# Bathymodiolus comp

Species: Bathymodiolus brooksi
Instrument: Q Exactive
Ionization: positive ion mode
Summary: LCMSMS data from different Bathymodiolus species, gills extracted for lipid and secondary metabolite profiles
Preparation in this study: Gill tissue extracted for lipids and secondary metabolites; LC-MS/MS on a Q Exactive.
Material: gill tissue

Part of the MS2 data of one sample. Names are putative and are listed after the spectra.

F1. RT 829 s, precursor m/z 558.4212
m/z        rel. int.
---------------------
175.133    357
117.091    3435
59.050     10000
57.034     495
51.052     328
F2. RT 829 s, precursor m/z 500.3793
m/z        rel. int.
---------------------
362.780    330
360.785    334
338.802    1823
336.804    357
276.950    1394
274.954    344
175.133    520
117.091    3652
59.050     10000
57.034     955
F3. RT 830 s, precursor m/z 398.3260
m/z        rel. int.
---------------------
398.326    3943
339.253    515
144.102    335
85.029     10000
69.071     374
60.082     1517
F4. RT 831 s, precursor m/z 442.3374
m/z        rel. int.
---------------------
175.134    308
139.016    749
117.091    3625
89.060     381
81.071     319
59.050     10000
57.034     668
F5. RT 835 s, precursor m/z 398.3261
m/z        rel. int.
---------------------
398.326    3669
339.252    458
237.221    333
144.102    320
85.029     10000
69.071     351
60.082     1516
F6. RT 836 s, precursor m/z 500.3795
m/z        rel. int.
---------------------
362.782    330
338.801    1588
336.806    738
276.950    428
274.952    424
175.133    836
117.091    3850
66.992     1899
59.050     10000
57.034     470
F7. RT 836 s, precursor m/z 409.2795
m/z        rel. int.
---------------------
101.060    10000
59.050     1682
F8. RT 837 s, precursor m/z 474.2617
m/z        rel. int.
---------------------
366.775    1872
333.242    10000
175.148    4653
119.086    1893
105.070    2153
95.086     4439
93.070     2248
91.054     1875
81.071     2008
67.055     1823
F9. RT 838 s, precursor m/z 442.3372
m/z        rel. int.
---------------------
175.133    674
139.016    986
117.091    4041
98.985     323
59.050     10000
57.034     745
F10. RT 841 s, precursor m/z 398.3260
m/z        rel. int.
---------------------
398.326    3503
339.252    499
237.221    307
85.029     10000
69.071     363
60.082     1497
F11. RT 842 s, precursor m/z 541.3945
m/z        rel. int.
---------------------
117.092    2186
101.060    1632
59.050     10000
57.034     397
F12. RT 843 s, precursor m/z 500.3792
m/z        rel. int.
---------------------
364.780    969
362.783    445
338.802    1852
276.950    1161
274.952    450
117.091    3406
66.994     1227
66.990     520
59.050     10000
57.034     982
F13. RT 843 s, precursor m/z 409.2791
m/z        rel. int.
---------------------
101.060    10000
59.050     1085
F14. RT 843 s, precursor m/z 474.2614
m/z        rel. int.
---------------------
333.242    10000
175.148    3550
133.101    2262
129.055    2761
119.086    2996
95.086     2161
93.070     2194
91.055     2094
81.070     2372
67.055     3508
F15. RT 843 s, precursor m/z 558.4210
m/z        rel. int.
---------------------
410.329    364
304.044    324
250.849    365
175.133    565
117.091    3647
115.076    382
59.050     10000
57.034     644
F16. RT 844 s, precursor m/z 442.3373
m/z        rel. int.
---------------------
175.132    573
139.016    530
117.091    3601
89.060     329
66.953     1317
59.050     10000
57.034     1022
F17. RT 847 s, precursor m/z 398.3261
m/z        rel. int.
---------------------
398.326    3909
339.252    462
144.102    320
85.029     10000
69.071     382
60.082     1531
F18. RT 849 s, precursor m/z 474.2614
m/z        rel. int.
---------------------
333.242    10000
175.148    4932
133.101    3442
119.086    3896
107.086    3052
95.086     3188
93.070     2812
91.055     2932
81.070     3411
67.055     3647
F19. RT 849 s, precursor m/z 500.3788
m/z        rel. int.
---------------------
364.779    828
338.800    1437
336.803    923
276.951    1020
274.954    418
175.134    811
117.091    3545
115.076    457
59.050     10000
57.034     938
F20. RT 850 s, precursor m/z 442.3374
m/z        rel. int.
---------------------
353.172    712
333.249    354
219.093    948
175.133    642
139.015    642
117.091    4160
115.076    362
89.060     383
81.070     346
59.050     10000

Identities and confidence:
F1 (558.4212): [M+NH4]+ of C27H56O10: PPG (9), CC(O)COC(C)COC(C)COC(C)COC(C)COC(C)COC(C)COC(C)COC(C)CO, or an isomer much like it. Likely class: Organooxygen compounds.
Annotated peaks: 117.091 C6H13O2+ | 59.050 C3H7O+ | 57.034 C3H5O+
Candidates for C27H56O10 [M+NH4]+, with the chance of each: PPG (9), CC(O)COC(C)COC(C)COC(C)COC(C)COC(C)COC(C)COC(C)COC(C)CO: 49% | something else: 51%
F2 (500.3793): [M+NH4]+ of C24H50O9: PPG (8), CC(O)COC(C)COC(C)COC(C)COC(C)COC(C)COC(C)COC(C)CO, or an isomer much like it. Likely class: Organooxygen compounds.
Annotated peaks: 175.133 C9H19O3+ | 117.091 C6H13O2+ | 59.050 C3H7O+ | 57.034 C3H5O+
Candidates for C24H50O9 [M+NH4]+, with the chance of each: PPG (8), CC(O)COC(C)COC(C)COC(C)COC(C)COC(C)COC(C)COC(C)CO: 40% | CC(O)COC(C)COC(C)COC(C)COCC(C)OCC(C)OCC(C)OCC(C)O: 10% | something else: 50%
F3 (398.3260): acylcarnitine; CAR 16:1; C23H43NO4; [M+H]+. Double-bond position and branching are not determined.
Annotated peaks: 398.326 precursor | 339.253 C20H35O4+ (C3H9N lost) | 85.029 C4H5O2+ | 60.082 C3H10N+
F4 (442.3374): [M+NH4]+ of C21H44O8: PPG (7), CC(O)COC(C)COC(C)COC(C)COC(C)COC(C)COC(C)CO, or an isomer much like it. Likely class: Organooxygen compounds.
Annotated peaks: 117.091 C6H13O2+ | 59.050 C3H7O+ | 57.034 C3H5O+
Candidates for C21H44O8 [M+NH4]+, with the chance of each: PPG (7), CC(O)COC(C)COC(C)COC(C)COC(C)COC(C)COC(C)CO: 34% | CC(O)COCC(C)OCC(C)OCC(C)OCC(C)OCC(C)OCC(C)O: 6% | something else: 60%
F5 (398.3261): Lipid: CAR 16:1 (C23H43NO4, [M+H]+).
Annotated peaks: 398.326 precursor | 85.029 C4H5O2+ | 60.082 C3H10N+
F6 (500.3795): [M+NH4]+ of C24H50O9: PPG (8), CC(O)COC(C)COC(C)COC(C)COC(C)COC(C)COC(C)COC(C)CO, or an isomer much like it. Likely class: Organooxygen compounds.
Annotated peaks: 175.133 C9H19O3+ | 117.091 C6H13O2+ | 59.050 C3H7O+ | 57.034 C3H5O+
Candidates for C24H50O9 [M+NH4]+, with the chance of each: PPG (8), CC(O)COC(C)COC(C)COC(C)COC(C)COC(C)COC(C)COC(C)CO: 40% | CC(O)COC(C)COC(C)COC(C)COCC(C)OCC(C)OCC(C)OCC(C)O: 10% | something else: 50%
F7 (409.2795): The ion is C20H41O8+.
Annotated peaks: 101.060 C5H9O2+ | 59.050 C3H7O+
Candidates for C20H40O8 [M+H]+, with the chance of each: CC(=O)OCC(C)OCC(C)OCC(C)OCC(C)OCC(C)OCC(C)O (in silico): 11% | CC(=O)OC(C)COC(C)COC(C)COC(C)COC(C)COC(C)CO (in silico): 8% | something else: 81%
F8 (474.2617): LPE 18:4, C23H40NO7P, [M+H]+; lysophosphatidylethanolamine by its class-specific fragments. The chain is known only by its carbons and double bonds.
Annotated peaks: 333.242 C21H33O3+ | 175.148 C13H19+ | 119.086 C9H11+ | 105.070 C8H9+ | 95.086 C7H11+ | 93.070 C7H9+ | 91.054 C7H7+ | 81.071 C6H9+ | 67.055 C5H7+
F9 (442.3372): [M+NH4]+ of C21H44O8: PPG (7), CC(O)COC(C)COC(C)COC(C)COC(C)COC(C)COC(C)CO, or an isomer much like it. Likely class: Organooxygen compounds.
Annotated peaks: 175.133 C9H19O3+ | 117.091 C6H13O2+ | 59.050 C3H7O+ | 57.034 C3H5O+
Candidates for C21H44O8 [M+NH4]+, with the chance of each: PPG (7), CC(O)COC(C)COC(C)COC(C)COC(C)COC(C)COC(C)CO: 33% | CC(O)COCC(C)OCC(C)OCC(C)OCC(C)OCC(C)OCC(C)O: 6% | something else: 61%
F10 (398.3260): Fragments are those of a acylcarnitine. Mass fits CAR 16:1, C23H43NO4, as [M+H]+. The chain is known only by its carbons and double bonds.
Annotated peaks: 398.326 precursor | 85.029 C4H5O2+ | 60.082 C3H10N+
F11 (541.3945): [M+H]+ of PPG (9) (C27H56O10); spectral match. CC(O)COC(C)COC(C)COC(C)COC(C)COC(C)COC(C)COC(C)COC(C)CO. Belongs to Organic oxygen compounds / Organooxygen compounds.
Annotated peaks: 117.092 C6H13O2+ | 59.050 C3H7O+ | 57.034 C3H5O+
F12 (500.3792): [M+NH4]+ of C24H50O9: PPG (8), CC(O)COC(C)COC(C)COC(C)COC(C)COC(C)COC(C)COC(C)CO, or an isomer much like it. Likely class: Organooxygen compounds.
Annotated peaks: 117.091 C6H13O2+ | 59.050 C3H7O+ | 57.034 C3H5O+
Candidates for C24H50O9 [M+NH4]+, with the chance of each: PPG (8), CC(O)COC(C)COC(C)COC(C)COC(C)COC(C)COC(C)COC(C)CO: 40% | CC(O)COC(C)COC(C)COC(C)COCC(C)OCC(C)OCC(C)OCC(C)O: 10% | something else: 50%
F13 (409.2791): The ion is C20H41O8+.
Annotated peaks: 101.060 C5H9O2+ | 59.050 C3H7O+
Candidates for C20H40O8 [M+H]+, with the chance of each: CC(=O)OCC(C)OCC(C)OCC(C)OCC(C)OCC(C)OCC(C)O (in silico): 11% | CC(=O)OC(C)COC(C)COC(C)COC(C)COC(C)COC(C)CO (in silico): 8% | something else: 81%
F14 (474.2614): lysophosphatidylethanolamine; LPE 18:4; C23H40NO7P; [M+H]+.
Annotated peaks: 175.148 C13H19+ | 133.101 C10H13+ | 129.055 C6H9O3+ | 119.086 C9H11+ | 95.086 C7H11+ | 93.070 C7H9+ | 91.055 C7H7+ | 81.070 C6H9+ | 67.055 C5H7+
F15 (558.4210): [M+NH4]+ of C27H56O10: PPG (9), CC(O)COC(C)COC(C)COC(C)COC(C)COC(C)COC(C)COC(C)COC(C)CO, or an isomer much like it.
Annotated peaks: 175.133 C9H19O3+ | 117.091 C6H13O2+ | 59.050 C3H7O+ | 57.034 C3H5O+
Candidates for C27H56O10 [M+NH4]+, with the chance of each: PPG (9), CC(O)COC(C)COC(C)COC(C)COC(C)COC(C)COC(C)COC(C)COC(C)CO: 49% | something else: 51%
F16 (442.3373): [M+NH4]+ of C21H44O8: PPG (7), CC(O)COC(C)COC(C)COC(C)COC(C)COC(C)COC(C)CO, or an isomer much like it. Likely class: Organooxygen compounds.
Annotated peaks: 175.132 C9H19O3+ | 117.091 C6H13O2+ | 59.050 C3H7O+ | 57.034 C3H5O+
Candidates for C21H44O8 [M+NH4]+, with the chance of each: PPG (7), CC(O)COC(C)COC(C)COC(C)COC(C)COC(C)COC(C)CO: 33% | CC(O)COCC(C)OCC(C)OCC(C)OCC(C)OCC(C)OCC(C)O: 6% | something else: 61%
F17 (398.3261): Lipid: CAR 16:1 (C23H43NO4, [M+H]+).
Annotated peaks: 398.326 precursor | 85.029 C4H5O2+ | 60.082 C3H10N+
F18 (474.2614): Level 3: LPE 18:4 | C23H40NO7P | [M+H]+.
Annotated peaks: 333.242 C21H33O3+ | 175.148 C13H19+ | 133.101 C10H13+ | 119.086 C9H11+ | 107.086 C8H11+ | 95.086 C7H11+ | 93.070 C7H9+ | 91.055 C7H7+ | 81.070 C6H9+ | 67.055 C5H7+
F19 (500.3788): [M+NH4]+ of C24H50O9: PPG (8), CC(O)COC(C)COC(C)COC(C)COC(C)COC(C)COC(C)COC(C)CO, or an isomer much like it. Likely class: Organooxygen compounds.
Annotated peaks: 175.134 C9H19O3+ | 117.091 C6H13O2+ | 115.076 C6H11O2+ | 59.050 C3H7O+ | 57.034 C3H5O+
Candidates for C24H50O9 [M+NH4]+, with the chance of each: PPG (8), CC(O)COC(C)COC(C)COC(C)COC(C)COC(C)COC(C)COC(C)CO: 40% | CC(O)COC(C)COC(C)COC(C)COCC(C)OCC(C)OCC(C)OCC(C)O: 10% | something else: 50%
F20 (442.3374): [M+NH4]+ of C21H44O8: PPG (7), CC(O)COC(C)COC(C)COC(C)COC(C)COC(C)COC(C)CO, or an isomer much like it. Likely class: Organooxygen compounds.
Annotated peaks: 175.133 C9H19O3+ | 117.091 C6H13O2+ | 59.050 C3H7O+
Candidates for C21H44O8 [M+NH4]+, with the chance of each: PPG (7), CC(O)COC(C)COC(C)COC(C)COC(C)COC(C)COC(C)CO: 33% | CC(O)COCC(C)OCC(C)OCC(C)OCC(C)OCC(C)OCC(C)O: 6% | something else: 61%
